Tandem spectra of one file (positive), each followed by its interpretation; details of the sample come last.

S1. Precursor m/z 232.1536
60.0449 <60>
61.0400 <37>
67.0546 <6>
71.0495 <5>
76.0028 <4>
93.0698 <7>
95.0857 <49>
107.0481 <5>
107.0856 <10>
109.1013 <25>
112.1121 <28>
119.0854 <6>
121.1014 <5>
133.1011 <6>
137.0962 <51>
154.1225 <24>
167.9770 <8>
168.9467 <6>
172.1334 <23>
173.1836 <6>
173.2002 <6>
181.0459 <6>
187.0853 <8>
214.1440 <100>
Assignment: The ion is C11H22NO4+. It comes off at 2.4 min.
Assigned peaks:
  m/z 60.0449 C2H6NO+ (C9H16O3 lost)
  m/z 67.0546 C5H7+ (C6H15NO4 lost)
  m/z 71.0495 C4H7O+ (C7H15NO3 lost)
  m/z 76.0028 CH2NO3+ (C10H20O lost)
  m/z 93.0698 C7H9+ (C4H13NO4 lost)
  m/z 95.0857 C7H11+ (C4H11NO4 lost)
  m/z 107.0481 C7H7O+ (C4H15NO3 lost)
  m/z 107.0856 C8H11+ (C3H11NO4 lost)
  m/z 109.1013 C8H13+ (C3H9NO4 lost)
  m/z 112.1121 C7H14N+ (C4H8O4 lost)
  m/z 119.0854 C9H11+ (C2H11NO4 lost)
  m/z 121.1014 C9H13+ (C2H9NO4 lost)
  m/z 133.1011 C10H13+ (CH9NO4 lost)
  m/z 137.0962 C9H13O+ (C2H9NO3 lost)
  m/z 154.1225 C9H16NO+ (C2H6O3 lost)
  m/z 172.1334 C9H18NO2+ (C2H4O2 lost)
  m/z 214.1440 C11H20NO3+ (H2O lost)

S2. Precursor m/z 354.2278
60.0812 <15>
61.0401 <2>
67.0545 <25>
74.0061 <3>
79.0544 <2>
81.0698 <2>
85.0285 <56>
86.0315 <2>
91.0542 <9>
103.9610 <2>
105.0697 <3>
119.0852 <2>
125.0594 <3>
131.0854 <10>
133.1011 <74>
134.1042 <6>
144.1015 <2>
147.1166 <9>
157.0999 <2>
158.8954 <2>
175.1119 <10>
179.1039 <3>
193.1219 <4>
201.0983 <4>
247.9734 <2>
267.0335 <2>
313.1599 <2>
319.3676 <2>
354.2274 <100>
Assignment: CAR 12:3;O, C19H31NO5, [M+H]+; acylcarnitine by its class-specific fragments. The places of the oxygens and of any double bond are not determined. It comes off at 2.4 min.
Assigned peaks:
  m/z 60.0812 C3H10N+
  m/z 67.0545 C5H7+
  m/z 85.0285 C4H5O2+
  m/z 91.0542 C7H7+
  m/z 105.0697 C8H9+
  m/z 131.0854 C10H11+
  m/z 133.1011 C10H13+
  m/z 147.1166 C11H15+
  m/z 175.1119 C12H15O+ (C7H17NO4 lost)
  m/z 193.1219 C12H17O2+ (C7H15NO3 lost)
  m/z 354.2274 precursor

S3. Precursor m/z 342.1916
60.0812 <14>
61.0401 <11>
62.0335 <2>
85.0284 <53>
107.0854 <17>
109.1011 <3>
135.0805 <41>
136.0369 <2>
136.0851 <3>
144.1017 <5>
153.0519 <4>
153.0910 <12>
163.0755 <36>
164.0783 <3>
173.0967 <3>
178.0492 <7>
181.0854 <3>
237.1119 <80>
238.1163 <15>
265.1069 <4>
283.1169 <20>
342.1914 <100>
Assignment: Fragments are those of a acylcarnitine. Mass fits CAR 10:3;O2, C17H27NO6, as [M+H]+. Only the carbons, unsaturation and extra oxygens of the chain are known. It comes off at 2.4 min.
Assigned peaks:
  m/z 60.0812 C3H10N+
  m/z 85.0284 C4H5O2+
  m/z 107.0854 C8H11+
  m/z 109.1011 C8H13+
  m/z 135.0805 C9H11O+
  m/z 144.1017 C7H14NO2+ (C10H14O4 lost)
  m/z 153.0910 C9H13O2+ (C8H15NO4 lost)
  m/z 163.0755 C10H11O2+ (C7H17NO4 lost)
  m/z 178.0492 C9H8NO3+ (C8H20O3 lost)
  m/z 181.0854 C10H13O3+ (C7H15NO3 lost)
  m/z 237.1119 C13H17O4+ (C4H11NO2 lost)
  m/z 265.1069 C14H17O5+ (C3H11NO lost)
  m/z 283.1169 C14H19O6+ (C3H9N lost)
  m/z 342.1914 precursor

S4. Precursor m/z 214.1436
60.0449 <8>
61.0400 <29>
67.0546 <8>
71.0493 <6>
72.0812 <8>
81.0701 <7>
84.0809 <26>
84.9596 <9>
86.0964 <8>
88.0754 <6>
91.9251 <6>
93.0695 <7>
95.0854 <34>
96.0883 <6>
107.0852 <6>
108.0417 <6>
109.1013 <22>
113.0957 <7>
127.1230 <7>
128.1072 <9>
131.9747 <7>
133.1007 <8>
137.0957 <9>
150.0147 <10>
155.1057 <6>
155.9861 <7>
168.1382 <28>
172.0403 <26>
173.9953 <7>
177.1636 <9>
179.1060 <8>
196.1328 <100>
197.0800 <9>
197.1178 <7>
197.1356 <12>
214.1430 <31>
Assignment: The ion is C11H20NO3+. It comes off at 2.4 min.
Assigned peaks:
  m/z 60.0449 C2H6NO+ (C9H14O2 lost)
  m/z 67.0546 C5H7+ (C6H13NO3 lost)
  m/z 71.0493 C4H7O+ (C7H13NO2 lost)
  m/z 72.0812 C4H10N+ (C7H10O3 lost)
  m/z 81.0701 C6H9+ (C5H11NO3 lost)
  m/z 84.0809 C5H10N+ (C6H10O3 lost)
  m/z 86.0964 C5H12N+ (C6H8O3 lost)
  m/z 88.0754 C4H10NO+ (C7H10O2 lost)
  m/z 93.0695 C7H9+ (C4H11NO3 lost)
  m/z 95.0854 C7H11+ (C4H9NO3 lost)
  m/z 107.0852 C8H11+ (C3H9NO3 lost)
  m/z 109.1013 C8H13+ (C3H7NO3 lost)
  m/z 113.0957 C7H13O+ (C4H7NO2 lost)
  m/z 128.1072 C7H14NO+ (C4H6O2 lost)
  m/z 133.1007 C10H13+ (CH7NO3 lost)
  m/z 137.0957 C9H13O+ (C2H7NO2 lost)
  m/z 155.1057 C9H15O2+ (C2H5NO lost)
  m/z 168.1382 C10H18NO+ (CH2O2 lost)
  m/z 179.1060 C11H15O2+ (H2O + NH3 lost)
  m/z 196.1328 C11H18NO2+ (H2O lost)
  m/z 197.1178 C11H17O3+ (NH3 lost)
  m/z 214.1430 precursor

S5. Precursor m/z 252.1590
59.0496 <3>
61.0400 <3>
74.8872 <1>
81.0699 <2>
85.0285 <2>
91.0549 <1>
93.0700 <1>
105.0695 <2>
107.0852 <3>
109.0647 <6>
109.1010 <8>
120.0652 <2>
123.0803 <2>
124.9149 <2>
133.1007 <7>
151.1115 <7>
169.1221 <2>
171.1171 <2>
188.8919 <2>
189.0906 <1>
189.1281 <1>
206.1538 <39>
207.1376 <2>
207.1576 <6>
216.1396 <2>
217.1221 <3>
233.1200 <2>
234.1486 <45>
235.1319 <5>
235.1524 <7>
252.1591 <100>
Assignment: Ion C14H22NO3+, likely [M+H]+ of C14H21NO3; structure open. It comes off at 2.4 min.
Possible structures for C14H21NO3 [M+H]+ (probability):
  CC(C)CC(NCCc1ccc(O)cc1)C(=O)O, p=10%
  8-(5-hydroxy-6-methyl-2-pyridinyl)octanoic acid, Cc1nc(CCCCCCCC(=O)O)ccc1O, p=6%
  2-[(2-hydroxy-2-phenylethyl)amino]-4-methylpentanoic acid, CC(C)CC(NCC(O)c1ccccc1)C(=O)O, p=5%
  not listed, p=79%
Assigned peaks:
  m/z 59.0496 C3H7O+ (C11H15NO2 lost)
  m/z 81.0699 C6H9+ (C8H13NO3 lost)
  m/z 105.0695 C8H9+ (C6H13NO3 lost)
  m/z 107.0852 C8H11+ (C6H11NO3 lost)
  m/z 109.0647 C7H9O+ (C7H13NO2 lost)
  m/z 109.1010 C8H13+ (C6H9NO3 lost)
  m/z 120.0652 C4H10NO3+ (C10H12 lost)
  m/z 123.0803 C8H11O+ (C6H11NO2 lost)
  m/z 133.1007 C10H13+ (C4H9NO3 lost)
  m/z 151.1115 C10H15O+ (C4H7NO2 lost)
  m/z 169.1221 C10H17O2+ (C4H5NO lost)
  m/z 171.1171 C13H15+ (CH7NO3 lost)
  m/z 206.1538 C13H20NO+ (CH2O2 lost)
  m/z 217.1221 C14H17O2+ (H2O + NH3 lost)
  m/z 234.1486 C14H20NO2+ (H2O lost)
  m/z 235.1319 C14H19O3+ (NH3 lost)
  m/z 252.1591 precursor

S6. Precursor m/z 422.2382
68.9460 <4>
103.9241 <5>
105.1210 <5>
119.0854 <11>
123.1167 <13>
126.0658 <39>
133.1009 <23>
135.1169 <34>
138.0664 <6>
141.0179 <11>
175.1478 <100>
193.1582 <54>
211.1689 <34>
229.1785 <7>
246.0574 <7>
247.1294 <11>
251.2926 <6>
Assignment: Ion C19H36NO9+, likely [M+NH4]+ of C19H32O9; structure open. It comes off at 2.5 min.
Assigned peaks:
  m/z 119.0854 C9H11+
  m/z 123.1167 C9H15+
  m/z 133.1009 C10H13+
  m/z 135.1169 C10H15+
  m/z 141.0179 C6H5O4+
  m/z 175.1478 C13H19+
  m/z 193.1582 C13H21O+
  m/z 211.1689 C13H23O2+

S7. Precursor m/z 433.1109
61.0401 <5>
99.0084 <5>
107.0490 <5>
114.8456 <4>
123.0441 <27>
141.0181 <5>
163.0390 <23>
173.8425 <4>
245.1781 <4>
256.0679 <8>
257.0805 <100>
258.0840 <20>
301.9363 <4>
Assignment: The ion is C21H21O10+. Likely class: Isoflavonoids. It comes off at 2.5 min.
Assigned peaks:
  m/z 99.0084 C4H3O3+
  m/z 107.0490 C7H7O+
  m/z 123.0441 C7H7O2+
  m/z 141.0181 C6H5O4+
  m/z 163.0390 C9H7O3+
  m/z 257.0805 C15H13O4+ (C6H8O6 lost)

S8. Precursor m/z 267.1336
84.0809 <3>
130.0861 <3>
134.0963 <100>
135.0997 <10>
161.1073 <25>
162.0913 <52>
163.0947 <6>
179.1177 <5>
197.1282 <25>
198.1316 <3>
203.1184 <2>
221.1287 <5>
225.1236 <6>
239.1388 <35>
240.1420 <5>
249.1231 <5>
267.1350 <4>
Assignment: Ion C13H19N2O4+, likely [M+H]+ of C13H18N2O4; structure open. It comes off at 2.5 min.
Possible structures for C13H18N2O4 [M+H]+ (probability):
  CC(=O)NC(CCCCn1cccc1C=O)C(=O)O (in silico), p=19%
  not listed, p=81%
Assigned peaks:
  m/z 134.0963 C9H12N+ (C4H7NO4 lost)
  m/z 161.1073 C10H13N2+ (C3H6O4 lost)
  m/z 162.0913 C10H12NO+ (C3H7NO3 lost)
  m/z 179.1177 C10H15N2O+ (C3H4O3 lost)
  m/z 197.1282 C10H17N2O2+ (C3H2O2 lost)
  m/z 221.1287 C12H17N2O2+ (CH2O2 lost)
  m/z 225.1236 C11H17N2O3+ (C2H2O lost)
  m/z 239.1388 C12H19N2O3+ (CO lost)
  m/z 249.1231 C13H17N2O3+ (H2O lost)
  m/z 267.1350 precursor

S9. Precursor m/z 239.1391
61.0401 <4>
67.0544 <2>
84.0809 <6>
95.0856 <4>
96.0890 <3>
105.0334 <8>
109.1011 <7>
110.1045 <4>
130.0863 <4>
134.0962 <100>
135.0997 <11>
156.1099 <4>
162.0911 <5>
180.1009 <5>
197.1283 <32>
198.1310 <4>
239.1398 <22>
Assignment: The ion is C12H19N2O3+. It comes off at 2.5 min.
Assigned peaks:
  m/z 84.0809 C5H10N+ (C7H9NO3 lost)
  m/z 105.0334 C7H5O+ (C5H14N2O2 lost)
  m/z 109.1011 C8H13+ (C4H6N2O3 lost)
  m/z 134.0962 C9H12N+ (C3H7NO3 lost)
  m/z 162.0911 C10H12NO+ (C2H7NO2 lost)
  m/z 180.1009 C10H14NO2+ (C2H5NO lost)
  m/z 197.1283 C10H17N2O2+ (C2H2O lost)
  m/z 239.1398 precursor

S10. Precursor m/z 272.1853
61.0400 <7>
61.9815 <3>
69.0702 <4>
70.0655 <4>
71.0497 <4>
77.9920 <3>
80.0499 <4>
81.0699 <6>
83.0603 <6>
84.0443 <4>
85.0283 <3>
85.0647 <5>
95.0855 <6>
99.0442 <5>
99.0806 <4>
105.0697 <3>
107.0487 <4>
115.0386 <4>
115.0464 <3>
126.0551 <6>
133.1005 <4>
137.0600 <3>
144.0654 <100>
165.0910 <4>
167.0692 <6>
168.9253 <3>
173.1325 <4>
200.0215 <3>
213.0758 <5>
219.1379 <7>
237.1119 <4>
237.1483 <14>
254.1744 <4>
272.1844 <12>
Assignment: Best ion formula, uncertain: C14H26NO4+. It comes off at 2.5 min.
Assigned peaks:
  m/z 70.0655 C4H8N+
  m/z 80.0499 C5H6N+ (C9H20O4 lost)
  m/z 81.0699 C6H9+ (C8H17NO4 lost)
  m/z 85.0647 C5H9O+ (C9H17NO3 lost)
  m/z 95.0855 C7H11+ (C7H15NO4 lost)
  m/z 99.0442 C5H7O2+ (C9H19NO2 lost)
  m/z 107.0487 C7H7O+ (C7H19NO3 lost)
  m/z 115.0386 C5H7O3+ (C9H19NO lost)
  m/z 126.0551 C6H8NO2+ (C8H18O2 lost)
  m/z 144.0654 C6H10NO3+ (C8H16O lost)
  m/z 219.1379 C14H19O2+ (2 H2O + NH3 lost)
  m/z 237.1483 C14H21O3+ (H2O + NH3 lost)
  m/z 254.1744 C14H24NO3+ (H2O lost)
  m/z 272.1844 precursor

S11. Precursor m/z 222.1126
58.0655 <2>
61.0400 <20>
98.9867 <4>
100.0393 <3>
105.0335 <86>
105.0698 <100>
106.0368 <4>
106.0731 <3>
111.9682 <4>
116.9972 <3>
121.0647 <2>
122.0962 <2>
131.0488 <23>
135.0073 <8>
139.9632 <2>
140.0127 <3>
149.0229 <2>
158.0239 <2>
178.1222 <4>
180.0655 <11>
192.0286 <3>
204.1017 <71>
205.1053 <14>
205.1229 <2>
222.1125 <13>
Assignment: Ion C12H16NO3+, likely [M+H]+ of C12H15NO3; structure open. It comes off at 2.5 min.
Assigned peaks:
  m/z 105.0335 C7H5O+ (C5H11NO2 lost)
  m/z 105.0698 C8H9+ (C4H7NO3 lost)
  m/z 131.0488 C9H7O+ (C3H9NO2 lost)
  m/z 180.0655 C9H10NO3+ (C3H6 lost)
  m/z 204.1017 C12H14NO2+ (H2O lost)
  m/z 222.1125 precursor

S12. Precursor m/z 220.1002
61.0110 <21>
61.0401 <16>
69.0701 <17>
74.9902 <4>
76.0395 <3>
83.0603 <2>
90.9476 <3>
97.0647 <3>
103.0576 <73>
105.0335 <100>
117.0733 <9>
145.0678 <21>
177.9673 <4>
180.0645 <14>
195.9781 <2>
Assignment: The ion is C9H18NO3S+. It comes off at 2.5 min.
Assigned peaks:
  m/z 61.0110 C2H5S+ (C7H13NO3 lost)
  m/z 69.0701 C5H9+ (C4H9NO3S lost)
  m/z 103.0576 C5H11S+ (C4H7NO3 lost)
  m/z 105.0335 C7H5O+ (C2H13NO2S lost)
  m/z 117.0733 C6H13S+ (C3H5NO3 lost)
  m/z 145.0678 C7H13OS+ (C2H5NO2 lost)

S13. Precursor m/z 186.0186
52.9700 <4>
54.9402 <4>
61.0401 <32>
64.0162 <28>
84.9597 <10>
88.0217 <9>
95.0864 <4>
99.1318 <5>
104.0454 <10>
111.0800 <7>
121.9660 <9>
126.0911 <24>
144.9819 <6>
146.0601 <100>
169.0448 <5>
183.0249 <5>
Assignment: Unknown. It comes off at 2.5 min.

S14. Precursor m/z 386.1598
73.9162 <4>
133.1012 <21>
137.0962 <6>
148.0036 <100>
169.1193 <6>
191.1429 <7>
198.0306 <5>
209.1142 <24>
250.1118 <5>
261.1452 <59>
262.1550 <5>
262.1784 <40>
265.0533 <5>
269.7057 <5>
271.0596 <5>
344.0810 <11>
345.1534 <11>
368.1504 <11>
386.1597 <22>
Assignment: Ion C16H29NNaO6S+, likely [M+Na]+ of C16H29NO6S; structure open. It comes off at 2.6 min.
Assigned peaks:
  m/z 133.1012 C10H13+
  m/z 137.0962 C9H13O+
  m/z 169.1193 C8H18NaO2+
  m/z 191.1429 C13H19O+ (C3H10NNaO5S lost)
  m/z 209.1142 C10H18NaO3+ (C6H11NO3S lost)
  m/z 261.1452 C14H22NaO3+ (C2H7NO3S lost)
  m/z 262.1784 C14H25NNaO2+ (C2H4O4S lost)
  m/z 368.1504 C16H27NNaO5S+ (H2O lost)
  m/z 386.1597 precursor

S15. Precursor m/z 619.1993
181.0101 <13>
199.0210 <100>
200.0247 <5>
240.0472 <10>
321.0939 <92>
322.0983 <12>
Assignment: The ion is C28H36NaO14+. Likely class: Organooxygen compounds. It comes off at 2.6 min.
Assigned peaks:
  m/z 181.0101 C6H6NaO5+
  m/z 199.0210 C6H8NaO6+
  m/z 321.0939 C14H18NaO7+

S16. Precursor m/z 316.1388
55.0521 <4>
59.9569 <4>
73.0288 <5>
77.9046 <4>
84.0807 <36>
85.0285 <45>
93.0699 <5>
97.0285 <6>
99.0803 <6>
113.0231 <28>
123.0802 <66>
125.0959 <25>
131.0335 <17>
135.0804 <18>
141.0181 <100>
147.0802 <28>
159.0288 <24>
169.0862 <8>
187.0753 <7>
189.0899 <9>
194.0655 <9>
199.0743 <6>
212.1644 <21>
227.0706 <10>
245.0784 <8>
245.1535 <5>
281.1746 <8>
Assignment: The ion is C14H22NO7+. It comes off at 2.6 min.
Assigned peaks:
  m/z 73.0288 C3H5O2+
  m/z 85.0285 C4H5O2+
  m/z 93.0699 C7H9+
  m/z 97.0285 C5H5O2+
  m/z 99.0803 C6H11O+
  m/z 113.0231 C5H5O3+
  m/z 123.0802 C8H11O+ (C6H11NO6 lost)
  m/z 125.0959 C8H13O+ (C6H9NO6 lost)
  m/z 131.0335 C5H7O4+ (C9H15NO3 lost)
  m/z 135.0804 C9H11O+ (C5H11NO6 lost)
  m/z 141.0181 C6H5O4+ (C8H17NO3 lost)
  m/z 147.0802 C10H11O+ (C4H11NO6 lost)
  m/z 159.0288 C6H7O5+ (C8H15NO2 lost)
  m/z 169.0862 C9H13O3+ (C5H9NO4 lost)
  m/z 187.0753 C12H11O2+ (C2H11NO5 lost)
  m/z 189.0899 C12H13O2+ (C2H9NO5 lost)
  m/z 194.0655 C6H12NO6+ (C8H10O lost)
  m/z 199.0743 C13H11O2+ (CH11NO5 lost)
  m/z 227.0706 C14H11O3+ (H11NO4 lost)

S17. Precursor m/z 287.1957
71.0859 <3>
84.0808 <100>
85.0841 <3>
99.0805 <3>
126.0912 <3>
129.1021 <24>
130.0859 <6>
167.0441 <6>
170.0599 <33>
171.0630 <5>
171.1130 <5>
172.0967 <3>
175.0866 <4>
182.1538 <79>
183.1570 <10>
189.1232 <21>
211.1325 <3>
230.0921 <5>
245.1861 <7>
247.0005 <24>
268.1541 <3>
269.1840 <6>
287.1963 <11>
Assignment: Ion C14H27N2O4+, likely [M+H]+ of C14H26N2O4; structure open. It comes off at 2.6 min.
Possible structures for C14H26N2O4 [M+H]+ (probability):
  CCCCCC(=O)NCCCCC(NC(C)=O)C(=O)O (in silico), p=17%
  not listed, p=83%
Assigned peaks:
  m/z 84.0808 C5H10N+
  m/z 129.1021 C6H13N2O+ (C8H14O3 lost)
  m/z 130.0859 C6H12NO2+ (C8H15NO2 lost)
  m/z 171.1130 C8H15N2O2+ (C6H12O2 lost)
  m/z 182.1538 C11H20NO+ (C3H7NO3 lost)
  m/z 189.1232 C8H17N2O3+ (C6H10O lost)
  m/z 245.1861 C12H25N2O3+ (C2H2O lost)
  m/z 287.1963 precursor

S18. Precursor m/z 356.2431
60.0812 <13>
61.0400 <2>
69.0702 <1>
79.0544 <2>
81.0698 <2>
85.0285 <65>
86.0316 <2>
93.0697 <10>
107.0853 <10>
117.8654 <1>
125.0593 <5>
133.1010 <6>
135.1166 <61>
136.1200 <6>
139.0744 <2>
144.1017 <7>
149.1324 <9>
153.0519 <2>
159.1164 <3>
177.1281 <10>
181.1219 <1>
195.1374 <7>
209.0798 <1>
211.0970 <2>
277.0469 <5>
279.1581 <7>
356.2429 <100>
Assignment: CAR 12:2;O, C19H33NO5, [M+H]+; acylcarnitine by its class-specific fragments. The places of the oxygens and of any double bond are not determined. It comes off at 2.6 min.
Assigned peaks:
  m/z 60.0812 C3H10N+
  m/z 85.0285 C4H5O2+
  m/z 93.0697 C7H9+
  m/z 107.0853 C8H11+
  m/z 125.0593 C7H9O2+
  m/z 133.1010 C10H13+
  m/z 135.1166 C10H15+
  m/z 144.1017 C7H14NO2+
  m/z 149.1324 C11H17+
  m/z 159.1164 C12H15+ (C7H19NO5 lost)
  m/z 177.1281 C12H17O+ (C7H17NO4 lost)
  m/z 195.1374 C12H19O2+ (C7H15NO3 lost)
  m/z 279.1581 C16H23O4+ (C3H11NO lost)
  m/z 356.2429 precursor

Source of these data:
Sample origin: Rattus norvegicus
Mass spectrometer: Q Exactive
Preparation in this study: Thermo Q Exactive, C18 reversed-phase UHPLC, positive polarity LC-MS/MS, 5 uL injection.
Material: urine
Method: C18 RP-UHPLC, Q Exactive, positive mode
MassIVE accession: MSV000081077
